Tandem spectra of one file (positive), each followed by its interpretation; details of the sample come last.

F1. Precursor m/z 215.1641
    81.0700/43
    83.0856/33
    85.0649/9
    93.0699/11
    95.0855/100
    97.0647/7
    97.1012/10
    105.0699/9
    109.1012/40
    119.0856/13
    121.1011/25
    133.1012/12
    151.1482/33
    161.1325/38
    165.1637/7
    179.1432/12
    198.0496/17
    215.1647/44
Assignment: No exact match. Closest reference: 3-Hydroxydecanoic acid, CCCCCCCC(O)CC(=O)O ([M+H]+ 189.1485), shifted by +26.0157 (+C2H2). Likely C12H22O3, observed as [M+H]+. The formula is firmer than the structure. tR 9.8 min.
Peak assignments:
- m/z 215.1647 C12H23O3+ (precursor)
- m/z 179.1432 C12H19O+ loss of 2 H2O
- m/z 161.1325 C12H17+ loss of 3 H2O
- m/z 133.1012 C10H13+ loss of C2H10O3
- m/z 121.1011 C9H13+ loss of C3H10O3
- m/z 119.0856 C9H11+ loss of C3H12O3
- m/z 109.1012 C8H13+
- m/z 105.0699 C8H9+
- m/z 97.1012 C7H13+
- m/z 97.0647 C6H9O+
- m/z 95.0855 C7H11+
- m/z 93.0699 C7H9+
- m/z 85.0649 C5H9O+
- m/z 83.0856 C6H11+
- m/z 81.0700 C6H9+

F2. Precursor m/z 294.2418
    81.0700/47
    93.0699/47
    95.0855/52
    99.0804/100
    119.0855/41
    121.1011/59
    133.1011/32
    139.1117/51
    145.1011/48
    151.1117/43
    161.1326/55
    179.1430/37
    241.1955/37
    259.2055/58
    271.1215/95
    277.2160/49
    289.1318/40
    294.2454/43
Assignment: The ion is C18H32NO2+. (p = 0.98). tR 9.7 min.
Peak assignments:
- m/z 294.2454 C18H32NO2+ (precursor)
- m/z 277.2160 C18H29O2+ loss of NH3
- m/z 259.2055 C18H27O+ loss of H2O + NH3
- m/z 241.1955 C18H25+ loss of 2 H2O + NH3
- m/z 179.1430 C12H19O+
- m/z 161.1326 C12H17+
- m/z 151.1117 C10H15O+
- m/z 145.1011 C11H13+
- m/z 139.1117 C9H15O+
- m/z 133.1011 C10H13+
- m/z 121.1011 C9H13+
- m/z 119.0855 C9H11+
- m/z 99.0804 C6H11O+
- m/z 95.0855 C7H11+
- m/z 93.0699 C7H9+
- m/z 81.0700 C6H9+

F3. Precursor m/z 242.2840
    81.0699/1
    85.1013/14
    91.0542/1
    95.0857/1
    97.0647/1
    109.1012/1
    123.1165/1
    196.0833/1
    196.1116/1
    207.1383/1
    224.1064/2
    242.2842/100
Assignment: The ion is C16H36N+. Class: Organonitrogen compounds. (p = 1.00). tR 9.7 min.
Peak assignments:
- m/z 242.2842 C16H36N+ (precursor)
- m/z 85.1013 C6H13+

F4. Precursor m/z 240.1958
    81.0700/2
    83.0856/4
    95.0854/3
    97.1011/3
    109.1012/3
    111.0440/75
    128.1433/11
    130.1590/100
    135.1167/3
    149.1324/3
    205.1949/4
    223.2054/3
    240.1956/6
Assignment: C14H26NO2+; most likely C14H25NO2 as [M+H]+. No structure assigned. (p = 0.91). tR 10.0 min.
Candidates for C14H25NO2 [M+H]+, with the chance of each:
- [5-[(octylamino)methyl]furan-2-yl]methanol, CCCCCCCCNCc1ccc(CO)o1, p=0.45
- [5-[(dibutylamino)methyl]furan-2-yl]methanol, CCCCN(CCCC)Cc1ccc(CO)o1, p=0.24
- [5-[[bis(2-methylpropyl)amino]methyl]furan-2-yl]methanol, CC(C)CN(Cc1ccc(CO)o1)CC(C)C, p=0.04
- other, p=0.27
Peak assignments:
- m/z 240.1956 C14H26NO2+ (precursor)
- m/z 130.1590 C8H20N+
- m/z 128.1433 C8H18N+
- m/z 111.0440 C6H7O2+
- m/z 83.0856 C6H11+

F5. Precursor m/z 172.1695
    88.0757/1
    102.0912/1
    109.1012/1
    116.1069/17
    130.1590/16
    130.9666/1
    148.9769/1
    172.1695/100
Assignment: C10H22NO+; most likely C10H21NO as [M+H]+. No structure assigned. Class: Carboxylic acids and derivatives. (p = 0.98). tR 10.0 min.
Candidates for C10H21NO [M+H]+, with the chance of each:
- N,N-Dibutylacetamide, CCCCN(CCCC)C(C)=O, p=0.17
- other, p=0.83
Peak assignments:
- m/z 172.1695 C10H22NO+ (precursor)
- m/z 130.1590 C8H20N+ loss of C2H2O
- m/z 116.1069 C6H14NO+ loss of C4H8
- m/z 102.0912 C5H12NO+ loss of C5H10

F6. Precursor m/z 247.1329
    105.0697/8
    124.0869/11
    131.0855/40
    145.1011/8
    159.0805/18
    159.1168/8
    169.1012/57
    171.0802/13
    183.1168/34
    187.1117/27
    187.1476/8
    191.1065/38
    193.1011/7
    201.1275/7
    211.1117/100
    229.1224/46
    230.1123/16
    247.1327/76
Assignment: The ion is C15H19O3+. (p = 1.00). tR 10.0 min.
Peak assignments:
- m/z 247.1327 C15H19O3+ (precursor)
- m/z 229.1224 C15H17O2+ loss of H2O
- m/z 211.1117 C15H15O+ loss of 2 H2O
- m/z 201.1275 C14H17O+ loss of CH2O2
- m/z 193.1011 C15H13+ loss of 3 H2O
- m/z 191.1065 C12H15O2+ loss of C3H4O
- m/z 187.1117 C13H15O+ loss of C2H4O2
- m/z 183.1168 C14H15+ loss of CH2O2 + H2O
- m/z 171.0802 C12H11O+ loss of C3H8O2
- m/z 169.1012 C13H13+ loss of C2H6O3
- m/z 159.1168 C12H15+ loss of C3H4O3
- m/z 159.0805 C11H11O+ loss of C4H8O2
- m/z 145.1011 C11H13+
- m/z 131.0855 C10H11+
- m/z 105.0697 C8H9+

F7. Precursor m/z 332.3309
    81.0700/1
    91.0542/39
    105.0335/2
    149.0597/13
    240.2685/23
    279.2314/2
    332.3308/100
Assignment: The ion is C23H42N+. Class: Benzene and substituted derivatives. (p = 1.00). tR 10.0 min.
Peak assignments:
- m/z 332.3308 C23H42N+ (precursor)
- m/z 240.2685 C16H34N+ loss of C7H8
- m/z 91.0542 C7H7+

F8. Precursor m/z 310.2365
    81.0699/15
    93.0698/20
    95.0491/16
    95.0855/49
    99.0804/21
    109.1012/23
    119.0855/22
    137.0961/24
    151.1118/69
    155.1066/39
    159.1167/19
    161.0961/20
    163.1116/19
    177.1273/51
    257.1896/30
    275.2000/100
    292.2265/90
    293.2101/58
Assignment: The ion is C18H32NO3+. (p = 1.00). tR 10.2 min.
Peak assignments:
- m/z 293.2101 C18H29O3+ loss of NH3
- m/z 292.2265 C18H30NO2+ loss of H2O
- m/z 275.2000 C18H27O2+ loss of H2O + NH3
- m/z 257.1896 C18H25O+ loss of 2 H2O + NH3
- m/z 177.1273 C12H17O+
- m/z 163.1116 C11H15O+
- m/z 161.0961 C11H13O+
- m/z 159.1167 C12H15+
- m/z 155.1066 C9H15O2+
- m/z 151.1118 C10H15O+
- m/z 137.0961 C9H13O+
- m/z 119.0855 C9H11+
- m/z 109.1012 C8H13+
- m/z 99.0804 C6H11O+
- m/z 95.0855 C7H11+
- m/z 95.0491 C6H7O+
- m/z 93.0698 C7H9+
- m/z 81.0699 C6H9+

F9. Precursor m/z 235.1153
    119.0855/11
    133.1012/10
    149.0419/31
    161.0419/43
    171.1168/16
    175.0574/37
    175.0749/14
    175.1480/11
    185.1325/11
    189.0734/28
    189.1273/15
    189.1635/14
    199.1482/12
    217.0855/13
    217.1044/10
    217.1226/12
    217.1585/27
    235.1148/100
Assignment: The ion is C14H19OS+. (p = 0.93). tR 9.9 min.
Peak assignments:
- m/z 235.1148 C14H19OS+ (precursor)
- m/z 217.1044 C14H17S+ loss of H2O
- m/z 189.1273 C13H17O+ loss of CH2S
- m/z 189.0734 C12H13S+ loss of C2H6O
- m/z 185.1325 C14H17+ loss of H2OS
- m/z 175.1480 C13H19+ loss of COS
- m/z 175.0574 C11H11S+ loss of C3H8O
- m/z 171.1168 C13H15+ loss of CH4OS
- m/z 161.0419 C10H9S+ loss of C4H10O
- m/z 149.0419 C9H9S+ loss of C5H10O
- m/z 133.1012 C10H13+
- m/z 119.0855 C9H11+

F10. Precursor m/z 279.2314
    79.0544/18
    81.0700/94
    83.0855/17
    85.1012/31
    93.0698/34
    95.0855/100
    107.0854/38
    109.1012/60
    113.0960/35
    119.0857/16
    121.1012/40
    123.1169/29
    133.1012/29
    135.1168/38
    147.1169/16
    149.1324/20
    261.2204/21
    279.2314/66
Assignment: The ion is C18H31O2+. (p = 1.00). tR 10.1 min.
Peak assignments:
- m/z 279.2314 C18H31O2+ (precursor)
- m/z 261.2204 C18H29O+ loss of H2O
- m/z 149.1324 C11H17+
- m/z 147.1169 C11H15+
- m/z 135.1168 C10H15+
- m/z 133.1012 C10H13+
- m/z 123.1169 C9H15+
- m/z 121.1012 C9H13+
- m/z 119.0857 C9H11+
- m/z 113.0960 C7H13O+
- m/z 109.1012 C8H13+
- m/z 107.0854 C8H11+
- m/z 95.0855 C7H11+
- m/z 93.0698 C7H9+
- m/z 85.1012 C6H13+
- m/z 83.0855 C6H11+
- m/z 81.0700 C6H9+
- m/z 79.0544 C6H7+

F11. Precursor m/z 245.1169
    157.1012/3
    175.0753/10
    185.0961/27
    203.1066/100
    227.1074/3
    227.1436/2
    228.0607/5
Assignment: The ion is C15H17O3+. Class: Naphthalenes. (p = 0.98). tR 9.9 min.
Peak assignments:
- m/z 203.1066 C13H15O2+ loss of C2H2O
- m/z 185.0961 C13H13O+ loss of C2H4O2
- m/z 175.0753 C11H11O2+ loss of C4H6O

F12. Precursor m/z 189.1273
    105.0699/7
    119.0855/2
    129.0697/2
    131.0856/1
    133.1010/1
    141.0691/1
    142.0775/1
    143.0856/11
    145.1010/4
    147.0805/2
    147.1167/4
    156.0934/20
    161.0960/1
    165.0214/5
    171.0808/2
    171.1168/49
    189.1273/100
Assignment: The ion is C13H17O+. (p = 1.00). tR 10.0 min.
Peak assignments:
- m/z 189.1273 C13H17O+ (precursor)
- m/z 171.1168 C13H15+ loss of H2O
- m/z 156.0934 C12H12+•
- m/z 147.1167 C11H15+ loss of C2H2O
- m/z 147.0805 C10H11O+ loss of C3H6
- m/z 145.1010 C11H13+ loss of C2H4O
- m/z 143.0856 C11H11+ loss of C2H6O
- m/z 119.0855 C9H11+ loss of C4H6O
- m/z 105.0699 C8H9+ loss of C5H8O

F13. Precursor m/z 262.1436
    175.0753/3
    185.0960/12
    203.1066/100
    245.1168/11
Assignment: The ion is C15H20NO3+. (p = 1.00). tR 9.9 min.
Peak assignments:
- m/z 245.1168 C15H17O3+ loss of NH3
- m/z 203.1066 C13H15O2+ loss of C2H5NO
- m/z 185.0960 C13H13O+ loss of C2H7NO2

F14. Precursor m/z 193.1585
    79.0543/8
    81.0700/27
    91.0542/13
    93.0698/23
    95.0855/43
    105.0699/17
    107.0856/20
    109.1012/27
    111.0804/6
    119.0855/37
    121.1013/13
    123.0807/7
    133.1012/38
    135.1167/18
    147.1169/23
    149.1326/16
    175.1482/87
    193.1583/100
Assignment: The ion is C13H21O+. May be an in-source fragment. (p = 1.00). tR 9.8 min.
Peak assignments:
- m/z 193.1583 C13H21O+ (precursor)
- m/z 175.1482 C13H19+ loss of H2O
- m/z 149.1326 C11H17+ loss of C2H4O
- m/z 147.1169 C11H15+ loss of C2H6O
- m/z 135.1167 C10H15+ loss of C3H6O
- m/z 133.1012 C10H13+ loss of C3H8O
- m/z 123.0807 C8H11O+ loss of C5H10
- m/z 121.1013 C9H13+ loss of C4H8O
- m/z 119.0855 C9H11+ loss of C4H10O
- m/z 111.0804 C7H11O+ loss of C6H10
- m/z 109.1012 C8H13+ loss of C5H8O
- m/z 107.0856 C8H11+ loss of C5H10O
- m/z 105.0699 C8H9+ loss of C5H12O
- m/z 95.0855 C7H11+ loss of C6H10O
- m/z 93.0698 C7H9+
- m/z 91.0542 C7H7+
- m/z 81.0700 C6H9+
- m/z 79.0543 C6H7+

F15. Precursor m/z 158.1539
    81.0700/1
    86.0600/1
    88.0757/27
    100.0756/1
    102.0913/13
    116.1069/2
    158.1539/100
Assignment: C9H20NO+; most likely C9H19NO as [M+H]+. No structure assigned. (p = 1.00). tR 9.8 min.
Candidates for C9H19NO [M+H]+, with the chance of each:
- Nonanamide, CCCCCCCCC(N)=O, p=0.30
- other, p=0.70
Peak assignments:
- m/z 158.1539 C9H20NO+ (precursor)
- m/z 116.1069 C6H14NO+ loss of C3H6
- m/z 102.0913 C5H12NO+ loss of C4H8
- m/z 100.0756 C5H10NO+ loss of C4H10
- m/z 88.0757 C4H10NO+ loss of C5H10

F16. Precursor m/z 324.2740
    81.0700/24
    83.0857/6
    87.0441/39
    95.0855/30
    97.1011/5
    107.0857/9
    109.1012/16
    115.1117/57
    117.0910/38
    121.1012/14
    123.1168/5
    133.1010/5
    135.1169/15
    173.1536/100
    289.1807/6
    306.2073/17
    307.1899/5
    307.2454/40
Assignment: C16H38NO5+; most likely C16H34O5 as [M+NH4]+. No structure assigned. Class: Organooxygen compounds. (p = 0.93). tR 10.2 min.
Candidates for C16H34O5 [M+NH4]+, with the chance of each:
- CCCCOCC(C)OCC(C)OCC(C)OCC(C)O, p=0.09
- 3-[3-[3-(3-butoxypropoxy)propoxy]propoxy]propan-1-ol, CCCCOCCCOCCCOCCCOCCCO, p=0.08
- other, p=0.83
Peak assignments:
- m/z 173.1536 C10H21O2+
- m/z 135.1169 C10H15+
- m/z 133.1010 C10H13+
- m/z 123.1168 C9H15+
- m/z 121.1012 C9H13+
- m/z 117.0910 C6H13O2+
- m/z 115.1117 C7H15O+
- m/z 109.1012 C8H13+
- m/z 107.0857 C8H11+
- m/z 97.1011 C7H13+
- m/z 95.0855 C7H11+
- m/z 87.0441 C4H7O2+
- m/z 83.0857 C6H11+
- m/z 81.0700 C6H9+

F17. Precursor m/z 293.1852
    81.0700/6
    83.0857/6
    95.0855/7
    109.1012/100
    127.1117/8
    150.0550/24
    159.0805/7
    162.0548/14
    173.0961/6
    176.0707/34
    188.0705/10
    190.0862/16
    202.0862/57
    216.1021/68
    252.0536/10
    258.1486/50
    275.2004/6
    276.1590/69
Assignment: C16H25N2O3+; most likely C16H21NO3 as [M+NH4]+. No structure assigned. (p = 0.97). tR 10.1 min.
Peak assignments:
- m/z 276.1590 C16H22NO3+ loss of NH3
- m/z 258.1486 C16H20NO2+ loss of H2O + NH3
- m/z 216.1021 C13H14NO2+ loss of C3H11NO
- m/z 190.0862 C11H12NO2+
- m/z 176.0707 C10H10NO2+
- m/z 173.0961 C12H13O+
- m/z 162.0548 C9H8NO2+
- m/z 159.0805 C11H11O+
- m/z 150.0550 C8H8NO2+
- m/z 127.1117 C8H15O+
- m/z 109.1012 C8H13+
- m/z 95.0855 C7H11+
- m/z 83.0857 C6H11+
- m/z 81.0700 C6H9+

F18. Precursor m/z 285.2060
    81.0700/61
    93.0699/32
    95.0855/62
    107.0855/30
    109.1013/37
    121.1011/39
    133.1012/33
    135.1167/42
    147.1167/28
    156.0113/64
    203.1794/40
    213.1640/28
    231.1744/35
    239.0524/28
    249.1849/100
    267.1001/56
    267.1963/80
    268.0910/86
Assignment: The ion is C16H29O4+. (p = 1.00). tR 10.0 min.
Peak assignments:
- m/z 267.1963 C16H27O3+ loss of H2O
- m/z 249.1849 C16H25O2+ loss of 2 H2O
- m/z 231.1744 C16H23O+ loss of 3 H2O
- m/z 213.1640 C16H21+ loss of H8O4
- m/z 203.1794 C15H23+ loss of CH6O4
- m/z 147.1167 C11H15+
- m/z 135.1167 C10H15+
- m/z 133.1012 C10H13+
- m/z 121.1011 C9H13+
- m/z 109.1013 C8H13+
- m/z 107.0855 C8H11+
- m/z 95.0855 C7H11+
- m/z 93.0699 C7H9+
- m/z 81.0700 C6H9+

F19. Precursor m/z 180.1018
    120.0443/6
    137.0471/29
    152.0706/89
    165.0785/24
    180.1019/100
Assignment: The ion is C10H14NO2+. Class: Benzene and substituted derivatives. (p = 1.00). tR 9.9 min.
Peak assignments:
- m/z 180.1019 C10H14NO2+ (precursor)
- m/z 165.0785 C9H11NO2+•
- m/z 152.0706 C8H10NO2+ loss of C2H4
- m/z 137.0471 C7H7NO2+•
- m/z 120.0443 C7H6NO+ loss of C3H8O

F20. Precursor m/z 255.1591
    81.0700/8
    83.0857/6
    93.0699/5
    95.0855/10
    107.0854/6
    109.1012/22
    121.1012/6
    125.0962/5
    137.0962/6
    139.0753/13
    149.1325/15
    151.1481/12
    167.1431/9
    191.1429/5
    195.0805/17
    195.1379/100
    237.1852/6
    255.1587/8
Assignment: The ion is C14H23O4+. (p = 0.99). tR 10.0 min.
Peak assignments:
- m/z 255.1587 C14H23O4+ (precursor)
- m/z 195.1379 C12H19O2+ loss of C2H4O2
- m/z 191.1429 C13H19O+ loss of CH2O2 + H2O
- m/z 167.1431 C11H19O+ loss of C3H4O3
- m/z 151.1481 C11H19+
- m/z 149.1325 C11H17+
- m/z 139.0753 C8H11O2+
- m/z 137.0962 C9H13O+
- m/z 125.0962 C8H13O+
- m/z 121.1012 C9H13+
- m/z 109.1012 C8H13+
- m/z 107.0854 C8H11+
- m/z 95.0855 C7H11+
- m/z 93.0699 C7H9+
- m/z 83.0857 C6H11+
- m/z 81.0700 C6H9+

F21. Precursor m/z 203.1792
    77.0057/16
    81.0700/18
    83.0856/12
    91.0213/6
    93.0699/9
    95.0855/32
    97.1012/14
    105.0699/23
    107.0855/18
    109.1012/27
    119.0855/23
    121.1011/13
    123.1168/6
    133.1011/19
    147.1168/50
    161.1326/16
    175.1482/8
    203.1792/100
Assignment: The ion is C15H23+. (p = 1.00) Co-elutes with F18, which gives this ion as a fragment: possibly formed in the source. tR 9.9 min.
Peak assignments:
- m/z 203.1792 C15H23+ (precursor)
- m/z 175.1482 C13H19+ loss of C2H4
- m/z 161.1326 C12H17+ loss of C3H6
- m/z 147.1168 C11H15+ loss of C4H8
- m/z 133.1011 C10H13+ loss of C5H10
- m/z 123.1168 C9H15+ loss of C6H8
- m/z 121.1011 C9H13+ loss of C6H10
- m/z 119.0855 C9H11+ loss of C6H12
- m/z 109.1012 C8H13+ loss of C7H10
- m/z 107.0855 C8H11+ loss of C7H12
- m/z 105.0699 C8H9+ loss of C7H14
- m/z 97.1012 C7H13+
- m/z 95.0855 C7H11+
- m/z 93.0699 C7H9+
- m/z 83.0856 C6H11+
- m/z 81.0700 C6H9+

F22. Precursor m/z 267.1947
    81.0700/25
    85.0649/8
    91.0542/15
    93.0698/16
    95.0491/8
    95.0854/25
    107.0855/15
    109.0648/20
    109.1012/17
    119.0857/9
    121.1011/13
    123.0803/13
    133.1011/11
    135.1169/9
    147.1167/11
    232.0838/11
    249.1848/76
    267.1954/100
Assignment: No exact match. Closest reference: FA 18:2;O3 ([M+H-2H2O]+ 293.2111), shifted by -26.0157 (-C2H2). That gives C16H27O3+. The formula is firmer than the structure. tR 10.2 min.
Peak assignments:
- m/z 267.1954 C16H27O3+ (precursor)
- m/z 249.1848 C16H25O2+ loss of H2O
- m/z 147.1167 C11H15+
- m/z 135.1169 C10H15+
- m/z 133.1011 C10H13+
- m/z 123.0803 C8H11O+
- m/z 121.1011 C9H13+
- m/z 119.0857 C9H11+
- m/z 109.1012 C8H13+
- m/z 109.0648 C7H9O+
- m/z 107.0855 C8H11+
- m/z 95.0854 C7H11+
- m/z 95.0491 C6H7O+
- m/z 93.0698 C7H9+
- m/z 91.0542 C7H7+
- m/z 81.0700 C6H9+

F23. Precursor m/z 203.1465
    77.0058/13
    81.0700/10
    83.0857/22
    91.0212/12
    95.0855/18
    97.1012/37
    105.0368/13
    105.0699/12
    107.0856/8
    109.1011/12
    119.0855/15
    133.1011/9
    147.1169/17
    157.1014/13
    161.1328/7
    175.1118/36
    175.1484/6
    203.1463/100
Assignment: The ion is C11H23OS+. (p = 0.99). tR 9.7 min.
Peak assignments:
- m/z 203.1463 C11H23OS+ (precursor)
- m/z 109.1011 C8H13+ loss of C3H10OS
- m/z 107.0856 C8H11+ loss of C3H12OS
- m/z 105.0368 C4H9OS+ loss of C7H14
- m/z 97.1012 C7H13+
- m/z 95.0855 C7H11+
- m/z 91.0212 C3H7OS+
- m/z 83.0857 C6H11+
- m/z 81.0700 C6H9+
- m/z 77.0058 C2H5OS+

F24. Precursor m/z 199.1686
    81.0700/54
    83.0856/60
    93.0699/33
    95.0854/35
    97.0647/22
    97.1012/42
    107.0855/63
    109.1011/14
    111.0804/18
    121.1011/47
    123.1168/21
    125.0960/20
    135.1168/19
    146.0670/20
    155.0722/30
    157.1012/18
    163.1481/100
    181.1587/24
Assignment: C12H23O2+; most likely C12H22O2 as [M+H]+. No structure assigned. (p = 0.98). tR 9.9 min.
Peak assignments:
- m/z 181.1587 C12H21O+ loss of H2O
- m/z 163.1481 C12H19+ loss of 2 H2O
- m/z 135.1168 C10H15+ loss of C2H8O2
- m/z 125.0960 C8H13O+ loss of C4H10O
- m/z 123.1168 C9H15+ loss of C3H8O2
- m/z 121.1011 C9H13+ loss of C3H10O2
- m/z 111.0804 C7H11O+ loss of C5H12O
- m/z 109.1011 C8H13+ loss of C4H10O2
- m/z 107.0855 C8H11+ loss of C4H12O2
- m/z 97.1012 C7H13+
- m/z 97.0647 C6H9O+
- m/z 95.0854 C7H11+
- m/z 93.0699 C7H9+
- m/z 83.0856 C6H11+
- m/z 81.0700 C6H9+

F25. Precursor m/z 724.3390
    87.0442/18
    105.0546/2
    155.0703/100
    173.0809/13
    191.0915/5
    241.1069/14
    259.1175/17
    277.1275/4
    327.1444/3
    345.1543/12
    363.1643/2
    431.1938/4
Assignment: C32H54NO17+; most likely C32H50O17 as [M+NH4]+. No structure assigned. Class: Carboxylic acids and derivatives. (p = 1.00). tR 10.0 min.
Candidates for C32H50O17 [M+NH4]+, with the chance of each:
- CC(O)CC(=O)OC(C)CC(=O)OC(C)CC(=O)OC(C)CC(=O)OC(C)CC(=O)OC(C)CC(=O)OC(C)CC(=O)OC(C)CC(=O)O (in silico), p=0.24
- other, p=0.76
Peak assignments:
- m/z 345.1543 C16H25O8+
- m/z 259.1175 C12H19O6+
- m/z 241.1069 C12H17O5+
- m/z 191.0915 C8H15O5+
- m/z 173.0809 C8H13O4+
- m/z 155.0703 C8H11O3+
- m/z 87.0442 C4H7O2+

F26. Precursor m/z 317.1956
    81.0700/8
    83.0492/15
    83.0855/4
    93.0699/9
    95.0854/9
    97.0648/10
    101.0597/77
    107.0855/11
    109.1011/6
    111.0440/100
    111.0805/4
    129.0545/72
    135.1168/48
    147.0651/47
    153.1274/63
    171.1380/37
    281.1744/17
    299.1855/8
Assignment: C16H29O6+; most likely C16H28O6 as [M+H]+. No structure assigned. (p = 0.97). tR 9.8 min.
Peak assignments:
- m/z 299.1855 C16H27O5+ loss of H2O
- m/z 281.1744 C16H25O4+ loss of 2 H2O
- m/z 171.1380 C10H19O2+
- m/z 153.1274 C10H17O+
- m/z 147.0651 C6H11O4+
- m/z 135.1168 C10H15+
- m/z 129.0545 C6H9O3+
- m/z 111.0805 C7H11O+
- m/z 111.0440 C6H7O2+
- m/z 109.1011 C8H13+
- m/z 107.0855 C8H11+
- m/z 101.0597 C5H9O2+
- m/z 97.0648 C6H9O+
- m/z 95.0854 C7H11+
- m/z 93.0699 C7H9+
- m/z 83.0855 C6H11+
- m/z 83.0492 C5H7O+
- m/z 81.0700 C6H9+

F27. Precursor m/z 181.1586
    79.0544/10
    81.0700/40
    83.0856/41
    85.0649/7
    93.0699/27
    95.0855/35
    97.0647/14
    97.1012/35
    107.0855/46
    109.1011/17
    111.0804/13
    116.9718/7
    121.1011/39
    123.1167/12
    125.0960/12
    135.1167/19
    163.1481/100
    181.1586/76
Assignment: The ion is C12H21O+. (p = 1.00). tR 10.1 min.
Peak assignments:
- m/z 181.1586 C12H21O+ (precursor)
- m/z 163.1481 C12H19+ loss of H2O
- m/z 135.1167 C10H15+ loss of C2H6O
- m/z 125.0960 C8H13O+ loss of C4H8
- m/z 123.1167 C9H15+ loss of C3H6O
- m/z 121.1011 C9H13+ loss of C3H8O
- m/z 111.0804 C7H11O+ loss of C5H10
- m/z 109.1011 C8H13+ loss of C4H8O
- m/z 107.0855 C8H11+ loss of C4H10O
- m/z 97.1012 C7H13+ loss of C5H8O
- m/z 97.0647 C6H9O+ loss of C6H12
- m/z 95.0855 C7H11+ loss of C5H10O
- m/z 93.0699 C7H9+ loss of C5H12O
- m/z 85.0649 C5H9O+ loss of C7H12
- m/z 83.0856 C6H11+ loss of C6H10O
- m/z 81.0700 C6H9+
- m/z 79.0544 C6H7+

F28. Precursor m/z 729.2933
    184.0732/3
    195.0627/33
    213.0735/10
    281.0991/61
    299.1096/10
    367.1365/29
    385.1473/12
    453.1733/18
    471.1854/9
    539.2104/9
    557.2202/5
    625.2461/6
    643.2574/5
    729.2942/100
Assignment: C32H50NaO17+; most likely C32H50O17 as [M+Na]+. No structure assigned. Class: Carboxylic acids and derivatives. (p = 1.00). tR 10.0 min.
Candidates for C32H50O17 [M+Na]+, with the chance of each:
- CC(O)CC(=O)OC(C)CC(=O)OC(C)CC(=O)OC(C)CC(=O)OC(C)CC(=O)OC(C)CC(=O)OC(C)CC(=O)OC(C)CC(=O)O (in silico), p=0.23
- other, p=0.77
Peak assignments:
- m/z 729.2942 C32H50NaO17+ (precursor)
- m/z 299.1096 C12H20NaO7+
- m/z 281.0991 C12H18NaO6+
- m/z 213.0735 C8H14NaO5+
- m/z 195.0627 C8H12NaO4+

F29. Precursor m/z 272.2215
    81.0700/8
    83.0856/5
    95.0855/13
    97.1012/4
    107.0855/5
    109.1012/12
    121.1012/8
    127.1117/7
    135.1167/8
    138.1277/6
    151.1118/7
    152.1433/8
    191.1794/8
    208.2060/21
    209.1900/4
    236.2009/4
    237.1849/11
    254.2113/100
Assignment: C15H30NO3+; most likely C15H29NO3 as [M+H]+. No structure assigned. (p = 0.98). tR 10.1 min.
Candidates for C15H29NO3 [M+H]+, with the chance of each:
- 15-amino-15-oxopentadecanoic acid, NC(=O)CCCCCCCCCCCCCC(=O)O (in silico), p=0.16
- other, p=0.84
Peak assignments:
- m/z 254.2113 C15H28NO2+ loss of H2O
- m/z 237.1849 C15H25O2+ loss of H2O + NH3
- m/z 236.2009 C15H26NO+ loss of 2 H2O
- m/z 209.1900 C14H25O+ loss of CH5NO2
- m/z 208.2060 C14H26N+ loss of CH2O2 + H2O
- m/z 191.1794 C14H23+ loss of CH7NO3
- m/z 152.1433 C10H18N+
- m/z 138.1277 C9H16N+
- m/z 135.1167 C10H15+
- m/z 127.1117 C8H15O+
- m/z 121.1012 C9H13+
- m/z 109.1012 C8H13+
- m/z 107.0855 C8H11+
- m/z 97.1012 C7H13+
- m/z 95.0855 C7H11+
- m/z 83.0856 C6H11+
- m/z 81.0700 C6H9+
